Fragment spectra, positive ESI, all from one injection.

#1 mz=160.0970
70.0655 43 C4H8N+ (loss of C3H6O3)
72.0811 102 C4H10N+ (loss of C3H4O3)
86.0602 95 C4H8NO+ (loss of C3H6O2)
98.0602 661 C5H8NO+ (loss of C2H6O2)
99.0635 39
99.0918 35
100.0758 247 C5H10NO+ (loss of C2H4O2)
101.0598 34
113.9639 76
114.1279 378
117.1024 31
124.0759 100 C7H10NO+ (loss of 2 H2O)
142.0865 999 C7H12NO2+ (loss of H2O)
142.1228 209
143.0898 84
160.0971 317 C7H14NO3+ (precursor)
Interpretation: C7H14NO3+; most likely C7H13NO3 as [M+H]+. No structure assigned. Class: Pyrrolidines. tR 22 s.
Chance of each structure for C7H13NO3 [M+H]+: 1-(2,3-dihydroxypropyl)pyrrolidin-2-one, O=C1CCCN1CC(O)CO (in silico) (0.19); none of these (0.81)

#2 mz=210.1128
84.0810 39
87.0443 33
101.0598 31
105.0337 208 C7H5O+
110.0602 34
121.0650 999 C8H9O+ (loss of C3H7NO2)
122.0683 92
149.0599 382 C9H9O2+ (loss of C2H7NO)
152.0708 82 C8H10NO2+ (loss of C3H6O)
193.0973 94
210.1127 114 C11H16NO3+ (precursor)
Interpretation: The ion is C11H16NO3+. tR 26 s.

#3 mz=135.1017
55.9350 246
59.0497 120 C3H7O+ (loss of C3H8O2)
67.0414 63
72.9374 33
73.0288 48 C3H5O2+ (loss of C3H10O)
73.0651 999 C4H9O+ (loss of C2H6O2)
74.0685 52
78.9974 34
85.0516 89
89.0599 164 C4H9O2+ (loss of C2H6O)
90.9478 140
91.0544 129
95.0359 58
97.0078 72
106.9920 67
113.0465 224
118.0652 46
125.0026 68
Interpretation: C6H15O3+; most likely C6H14O3 as [M+H]+. No structure assigned. Class: Organooxygen compounds. tR 6 s.

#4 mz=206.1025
72.0448 217 C3H6NO+
85.0650 421 C5H9O+
86.0603 398 C4H8NO+
90.0551 735 C3H8NO2+
95.0605 407
100.0758 500 C5H10NO+
107.0493 214 C7H7O+ (loss of CH9NO4)
108.0445 285 C6H6NO+ (loss of C2H10O4)
111.0442 213 C6H7O2+ (loss of C2H9NO3)
116.0166 416
116.0344 520 C4H6NO3+ (loss of C4H10O2)
125.0599 505 C7H9O2+ (loss of CH7NO3)
128.0708 348 C6H10NO2+ (loss of C2H6O3)
142.0323 425
153.0549 310 C8H9O3+ (loss of 2 H2O + NH3)
160.0429 494
162.1027 402
170.0814 817 C8H12NO3+ (loss of 2 H2O)
171.0654 558 C8H11O4+ (loss of H2O + NH3)
188.0381 536
188.0919 999 C8H14NO4+ (loss of H2O)
206.1024 342 C8H16NO5+ (precursor)
Interpretation: C8H16NO5+; most likely C8H15NO5 as [M+H]+. No structure assigned. tR 26 s.

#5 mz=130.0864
69.0702 85 C5H9+ (loss of CH3NO2)
70.0655 63 C4H8N+ (loss of C2H4O2)
84.0446 251 C4H6NO+ (loss of C2H6O)
84.0810 117 C5H10N+ (loss of CH2O2)
86.0966 999 C5H12N+ (loss of CO2)
114.0915 84
130.0864 70 C6H12NO2+ (precursor)
Interpretation: The ion is C6H12NO2+. tR 20 s.

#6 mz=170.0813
72.0811 165 C4H10N+ (loss of C4H2O3)
81.0701 136 C6H9+ (loss of C2H3NO3)
83.0494 142 C5H7O+ (loss of C3H5NO2)
84.0446 999 C4H6NO+ (loss of C4H6O2)
84.9599 136
90.0915 330
96.0809 311 C6H10N+ (loss of C2H2O3)
98.0602 121 C5H8NO+ (loss of C3H4O2)
100.0758 203 C5H10NO+ (loss of C3H2O2)
100.1122 203
109.0649 258 C7H9O+ (loss of CH3NO2)
110.0602 265 C6H8NO+ (loss of C2H4O2)
111.0442 277 C6H7O2+ (loss of C2H5NO)
124.0759 515 C7H10NO+ (loss of CH2O2)
126.0551 383 C6H8NO2+ (loss of C2H4O)
128.0708 292 C6H10NO2+ (loss of C2H2O)
142.0865 237 C7H12NO2+ (loss of CO)
148.9772 142
152.0708 703 C8H10NO2+ (loss of H2O)
153.0661 703
154.0864 167
170.0814 954 C8H12NO3+ (precursor)
Interpretation: The ion is C8H12NO3+. tR 24 s.

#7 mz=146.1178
60.0813 108
72.0811 33 C4H10N+ (loss of C3H6O2)
84.0446 270 C4H6NO+ (loss of C3H10O)
84.0810 145 C5H10N+ (loss of C2H6O2)
86.0966 32 C5H12N+ (loss of C2H4O2)
87.0442 173
100.1122 999 C6H14N+ (loss of CH2O2)
101.1155 67
102.0551 86 C4H8NO2+ (loss of C3H8)
128.1071 72 C7H14NO+ (loss of H2O)
130.0500 104
130.0864 71 C6H12NO2+ (loss of CH4)
146.1177 604 C7H16NO2+ (precursor)
Interpretation: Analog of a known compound (CC(O)CNC(C)C(=O)O); mass difference -1.9793, +CH2 -O. Likely C7H15NO2, observed as [M+H]+. The link is tentative. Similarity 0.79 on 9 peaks. tR 16 s.

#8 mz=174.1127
60.0561 238
70.0655 756 C4H8N+
72.0811 114 C4H10N+
74.0603 117 C3H8NO+
87.0442 242 C4H7O2+ (loss of C4H9NO)
98.0602 200 C5H8NO+ (loss of C3H8O2)
101.0598 230 C5H9O2+ (loss of C3H7NO)
110.0965 140 C7H12N+ (loss of CH2O2 + H2O)
112.0758 397 C6H10NO+ (loss of C2H6O2)
114.0551 206 C5H8NO2+ (loss of C3H8O)
115.0867 132
116.0707 516 C5H10NO2+ (loss of C3H6O)
128.0707 350 C6H10NO2+ (loss of C2H6O)
128.1071 913 C7H14NO+ (loss of CH2O2)
130.0500 196 C5H8NO3+ (loss of C3H8)
130.0864 132 C6H12NO2+ (loss of C2H4O)
140.0708 108 C7H10NO2+ (loss of CH6O)
156.0656 145
156.1021 628 C8H14NO2+ (loss of H2O)
158.0814 238 C7H12NO3+ (loss of CH4)
159.0766 156
174.1126 999 C8H16NO3+ (precursor)
Interpretation: C8H16NO3+; most likely C8H15NO3 as [M+H]+. No structure assigned. tR 18 s.

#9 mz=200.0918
70.0655 200 C4H8N+
72.0812 78 C4H10N+
84.0810 199 C5H10N+
86.0602 162 C4H8NO+
86.0966 306 C5H12N+
97.0286 70 C5H5O2+
98.0602 123 C5H8NO+
126.0915 130 C7H12NO+ (loss of C2H2O3)
128.0707 71 C6H10NO2+ (loss of C3H4O2)
128.9509 114
130.0864 999 C6H12NO2+ (loss of C3H2O2)
131.9744 189
136.0759 111 C8H10NO+ (loss of CH2O2 + H2O)
137.0599 67 C8H9O2+ (loss of CH5NO2)
144.1021 240 C7H14NO2+ (loss of C2O2)
156.1384 78
159.9694 97
172.0969 193 C8H14NO3+ (loss of CO)
175.1191 63
182.0813 195 C9H12NO3+ (loss of H2O)
184.0970 72
200.0920 117 C9H14NO4+ (precursor)
Interpretation: C9H14NO4+; most likely C9H13NO4 as [M+H]+. No structure assigned. tR 27 s.

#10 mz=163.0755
84.0447 52
87.0443 32
105.0337 999 C7H5O+ (loss of C3H6O)
106.0370 72
114.1279 151
115.1313 53
116.0708 85
116.1346 85
119.0163 30
123.0443 49 C7H7O2+ (loss of C3H4)
147.0479 101
163.0756 260 C10H11O2+ (precursor)
Interpretation: The ion is C10H11O2+. May be an in-source fragment. tR 24 s.

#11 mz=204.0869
72.0812 161 C4H10N+
84.0446 152 C4H6NO+
86.0602 890 C4H8NO+
86.0966 296 C5H12N+
87.0443 229 C4H7O2+
90.0551 189 C3H8NO2+
98.0601 176 C5H8NO+
109.0650 190 C7H9O+ (loss of CH5NO4)
130.0501 315 C5H8NO3+ (loss of C3H6O2)
140.0708 999 C7H10NO2+ (loss of CH2O2 + H2O)
140.1435 229
142.0324 300
144.0657 209 C6H10NO3+ (loss of C2H4O2)
158.1178 886
158.1542 882
168.0658 594 C8H10NO3+ (loss of 2 H2O)
169.0862 198
186.0763 375 C8H12NO4+ (loss of H2O)
186.1124 168
186.1491 213
187.1079 176
188.0378 351
Interpretation: C8H14NO5+; most likely C8H13NO5 as [M+H]+. No structure assigned. Class: Carboxylic acids and derivatives. tR 28 s.

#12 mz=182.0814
72.9375 45
87.0442 67 C4H7O2+ (loss of C5H5NO)
91.0543 46 C7H7+ benzyl/tropylium
96.0444 78 C5H6NO+ (loss of C4H6O2)
104.1071 388
113.9638 429
119.0493 215 C8H7O+ (loss of CH5NO2)
123.0442 336 C7H7O2+ (loss of C2H5NO)
126.0221 50
131.9744 67
136.0759 999 C8H10NO+ tyrosine immonium
137.0791 94
141.9588 103
147.0442 189 C9H7O2+ (loss of H2O + NH3)
159.9693 52
165.0548 430 C9H9O3+ (loss of NH3)
166.0583 46
182.0813 105 C9H12NO3+ (precursor)
Interpretation: Tyrosine, NC(Cc1ccc(O)cc1)C(=O)O; C9H11NO3, [M+H]+. No standard was run. Class: Carboxylic acids and derivatives. tR 17 s.
Chance of each structure for C9H11NO3 [M+H]+: Tyrosine, NC(Cc1ccc(O)cc1)C(=O)O (0.92); none of these (0.08)

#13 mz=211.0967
105.0337 526 C7H5O+
106.0371 46
149.0600 999 C9H9O2+ (loss of C2H6O2)
150.0633 121
Interpretation: C11H15O4+; most likely C11H14O4 as [M+H]+. No structure assigned. tR 6 s.
Chance of each structure for C11H14O4 [M+H]+: 2-(2-Hydroxyethoxy)ethyl benzoate, O=C(OCCOCCO)c1ccccc1 (0.57); none of these (0.43)

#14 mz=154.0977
95.0605 999 C5H7N2+ (loss of C2H5NO)
96.0638 57
112.0871 296 C5H10N3+ (loss of C2H2O)
136.0871 263 C7H10N3+ (loss of H2O)
154.0977 434 C7H12N3O+ (precursor)
Interpretation: The ion is C7H12N3O+. tR 17 s.

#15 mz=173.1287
72.0447 36 C3H6NO+
72.0811 176 C4H10N+
113.1075 60 C6H13N2+ (loss of C2H4O2)
114.0915 999 C6H12NO+ (piece *CCCCNC(C)=O)
115.0948 67
131.1181 553 C6H15N2O+ (loss of C2H2O)
132.1214 38
173.1287 114 C8H17N2O2+ (precursor)
Interpretation: [M+H]+ of N-(4-acetamidobutyl)acetamide (C8H16N2O2); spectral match. CC(=O)NCCCCNC(C)=O. Compound class: Organic acids and derivatives > Carboxylic acids and derivatives. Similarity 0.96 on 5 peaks. tR 29 s.

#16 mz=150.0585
56.0500 999 C3H6N+ (loss of C2H6O2S)
61.0112 286 C2H5S+ (loss of C3H7NO2)
68.9825 46
74.0604 81 C3H8NO+ (loss of C2H4OS)
82.0140 101
84.0446 39 C4H6NO+ (loss of CH6OS)
86.9929 76
87.0265 91 C4H7S+ (loss of CH5NO2)
87.0442 34
100.0245 265
102.0551 292 C4H8NO2+ (loss of CH4S)
104.0530 990 C4H10NS+ (loss of CH2O2)
105.0034 93
105.0337 183
105.0563 45
110.0088 164
118.0350 40
128.0194 624
133.0320 820 C5H9O2S+ (loss of NH3)
134.0354 47
146.0301 32
150.0588 114 C5H12NO2S+ (precursor)
Interpretation: Level 3: C5H11NO2S | [M+H]+ | Methionine or isomer | CSCCC(N)C(=O)O. Class: Carboxylic acids and derivatives. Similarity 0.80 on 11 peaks. tR 21 s.

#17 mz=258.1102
72.0811 122 C4H10N+
84.0809 259 C5H10N+
86.0966 68 C5H12N+
89.1074 81
104.1071 999 C5H14NO+
105.1105 50
125.0000 86 C2H6O4P+
134.0450 30
184.0733 57 C5H15NO4P+ (loss of C3H6O2)
195.1129 50
213.1235 227
216.9509 53
234.9613 34
258.1099 198 C8H21NO6P+ (precursor)
Interpretation: The ion is C8H21NO6P+. Class: Glycerophospholipids. tR 18 s.

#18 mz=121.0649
77.0388 12
91.0543 213 C7H7+ (loss of CH2O)
92.0577 17
93.0700 377 C7H9+ (loss of CO)
94.0733 34
95.0492 128 C6H7O+ (loss of C2H2)
103.0543 259 C8H7+ (loss of H2O)
104.0577 23
105.0449 12
121.0649 999 C8H9O+ (precursor)
Interpretation: The ion is C8H9O+. tR 21 s.

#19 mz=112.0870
68.0499 31
72.9375 36
83.0606 78 C4H7N2+ (loss of CH3N)
95.0605 999 C5H7N2+ (loss of NH3)
96.0638 57
112.0871 356 C5H10N3+ (precursor)
Interpretation: The ion is C5H10N3+. Class: Organonitrogen compounds. May be an in-source fragment. tR 19 s.

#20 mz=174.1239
57.0453 186 C2H5N2+
71.0607 186 C3H7N2+
72.0811 79 C4H10N+
84.0446 70 C4H6NO+ (loss of C3H10N2O)
86.0602 96 C4H8NO+ (loss of C3H8N2O)
86.0966 89 C5H12N+ (loss of C2H4N2O2)
87.0442 276 C4H7O2+ (loss of C3H9N3)
98.0602 70 C5H8NO+ (loss of C2H8N2O)
104.0707 171 C4H10NO2+ (loss of C3H6N2)
114.0552 62 C5H8NO2+ (loss of C2H8N2)
116.0708 92 C5H10NO2+ (loss of C2H6N2)
118.0864 49 C5H12NO2+ (loss of C2H4N2)
128.0708 75 C6H10NO2+ (loss of CH6N2)
128.1071 49
129.1024 52 C6H13N2O+ (loss of CH3NO)
130.0323 49
130.1229 121
140.0708 52
143.0817 66 C6H11N2O2+ (loss of CH5N)
156.0657 119
158.0814 89
174.1239 999 C7H16N3O2+ (precursor)
Interpretation: C7H16N3O2+; most likely C7H15N3O2 as [M+H]+. No structure assigned. Class: Carboxylic acids and derivatives. tR 21 s.
Chance of each structure for C7H15N3O2 [M+H]+: CN=C(NC)NCCCC(=O)O (in silico) (0.12); none of these (0.88)

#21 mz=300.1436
70.0655 54 C4H8N+
116.0708 93 C5H10NO2+
121.0649 650 C8H9O+
122.0683 55
150.0916 999 C9H12NO+
151.0948 107
264.1234 38
282.1338 212 C14H20NO5+ (loss of H2O)
300.1442 200 C14H22NO6+ (precursor)
Interpretation: C14H22NO6+; most likely C14H21NO6 as [M+H]+. No structure assigned. tR 23 s.
Chance of each structure for C14H21NO6 [M+H]+: OCC1OC(O)(CNCCc2ccc(O)cc2)C(O)C1O (in silico) (0.07); O=C(CNCCc1ccc(O)cc1)C(O)C(O)C(O)CO (in silico) (0.07); none of these (0.86)

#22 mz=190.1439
58.0657 94 C3H8N+
60.0449 58 C2H6NO+
72.0812 57 C4H10N+
84.0810 66 C5H10N+
85.0650 85 C5H9O+
86.0602 71 C4H8NO+
86.0966 187 C5H12N+
90.0551 109 C3H8NO2+
100.0394 47 C4H6NO2+ (loss of C5H14O)
102.0915 50 C5H12NO+ (loss of C4H8O2)
112.0758 58 C6H10NO+ (loss of C3H10O2)
126.0552 75
126.1279 200 C8H16N+ (loss of CH2O2 + H2O)
130.0501 72
130.0865 53 C6H12NO2+ (loss of C3H8O)
143.1262 100
144.1021 357 C7H14NO2+ (loss of C2H6O)
144.1385 999 C8H18NO+ (loss of CH2O2)
145.1418 88
162.0551 65
172.0970 101
190.1440 314 C9H20NO3+ (precursor)
Interpretation: C9H20NO3+; most likely C9H19NO3 as [M+H]+. No structure assigned. tR 25 s.
Chance of each structure for C9H19NO3 [M+H]+: CCC(C)C(NC(C)CO)C(=O)O (0.10); none of these (0.90)

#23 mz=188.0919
70.0655 266 C4H8N+
72.0811 559 C4H10N+
84.0446 414 C4H6NO+
84.0810 260 C5H10N+
86.0602 136 C4H8NO+
100.0758 220 C5H10NO+ (loss of C3H4O3)
112.0758 196 C6H10NO+ (loss of C2H4O3)
114.0551 131 C5H8NO2+ (loss of C3H6O2)
114.0915 153 C6H12NO+ (loss of C2H2O3)
115.0503 220
116.0707 322 C5H10NO2+ (loss of C3H4O2)
126.0915 410 C7H12NO+ (loss of CH2O3)
128.0707 415 C6H10NO2+ (loss of C2H4O2)
130.0500 999 C5H8NO3+ (loss of C3H6O)
130.0864 140 C6H12NO2+ (loss of C2H2O2)
142.0501 128 C6H8NO3+ (loss of C2H6O)
142.0864 192 C7H12NO2+ (loss of CH2O2)
142.1228 176
144.1021 139 C7H14NO2+ (loss of CO2)
148.0605 132 C5H10NO4+ (loss of C3H4)
172.0969 141
188.0919 182 C8H14NO4+ (precursor)
Interpretation: C8H14NO4+; most likely C8H13NO4 as [M+H]+. No structure assigned. tR 20 s.
Chance of each structure for C8H13NO4 [M+H]+: 2-(prop-1-en-2-ylamino)pentanedioic acid, C=C(C)NC(CCC(=O)O)C(=O)O (0.19); none of these (0.81)

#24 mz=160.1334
55.0548 98 C4H7+
56.0500 21 C3H6N+
60.0813 260 C3H10N+
83.0494 30 C5H7O+ (loss of C3H11NO)
84.0446 253 C4H6NO+ (loss of C4H12O)
87.0442 13
96.0808 49 C6H10N+ (loss of C2H8O2)
98.0601 30 C5H8NO+ (loss of C3H10O)
101.0598 375 C5H9O2+ (loss of C3H9N)
102.0551 12
102.0632 22
102.0914 12
103.0241 12
113.9638 16
114.0915 41 C6H12NO+ (loss of C2H6O)
116.0707 187 C5H10NO2+ (loss of C3H8)
130.0500 99
133.0347 92
142.0864 58
144.0657 18
145.0497 33
160.1334 999 C8H18NO2+ (precursor)
Interpretation: The ion is C8H18NO2+. tR 17 s.

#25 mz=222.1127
58.0657 520 C3H8N+
60.0813 55 C3H10N+
91.0544 164 C7H7+
93.0700 171 C7H9+
101.0598 146 C5H9O2+
105.0338 47 C7H5O+
113.9640 194
119.0493 489 C8H7O+
121.0649 117 C8H9O+
135.0443 148 C8H7O2+ (loss of C4H9NO)
137.9644 48
141.9589 284
149.0236 84 C8H5O3+ (loss of C4H11N)
155.9751 137
156.9827 74
159.9696 134
163.0392 120 C9H7O3+ (loss of C3H9N)
165.0549 240 C9H9O3+ (loss of C3H7N)
177.9566 71
178.1229 458 C11H16NO+ (loss of CO2)
200.9727 133
222.1128 999 C12H16NO3+ (precursor)
Interpretation: The ion is C12H16NO3+. tR 5 s.

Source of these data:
Organism: Mus musculus
Mass spectrometer: Q Exactive
Preparation in this study: Feces extracted with cold 50% methanol (10 uL per mg), bead homogenized. UHPLC Kinetex C18, water/acetonitrile with 0.1% formic acid, 10 min gradient, Q Exactive, positive ESI, DDA.
Study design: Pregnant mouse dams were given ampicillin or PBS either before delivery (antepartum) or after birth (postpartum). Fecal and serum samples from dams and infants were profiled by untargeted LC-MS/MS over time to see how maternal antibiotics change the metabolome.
Material: feces
Method: C18 positive mode DDA Q Exactive
Project: Maternal Infant Mouse Antibiotics
Tags: antibiotics, milk
